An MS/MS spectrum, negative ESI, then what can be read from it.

{"spectrum": "F1", "precursor": 812.5448, "precursor_charge": "1-", "collision_energy": 21.5, "ions": {"70.9366": 9,"279.2328": [100, "C18H31O2-"],"281.2488": [47, "C18H33O2-"],"550.3164": 4,"766.5000": 5,"812.5441": [92, "precursor"]}}
Annotation: C44H79NO10P-; most likely C44H80NO10P as [M-H]-. No structure assigned. (p = 0.96). It comes off at 14.4 min.

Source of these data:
Source: Solanum lycopersicum
Instrument: Thermo Q Exactive Plus Orbitrap
Preparation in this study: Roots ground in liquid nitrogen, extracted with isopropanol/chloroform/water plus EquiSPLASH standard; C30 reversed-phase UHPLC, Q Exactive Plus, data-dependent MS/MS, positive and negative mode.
Treatment: control (no waterlogging)
Material: roots
Extract: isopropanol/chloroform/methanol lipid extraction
Strain: Moneymaker
Method: C30 reversed phase, negative mode
Dataset: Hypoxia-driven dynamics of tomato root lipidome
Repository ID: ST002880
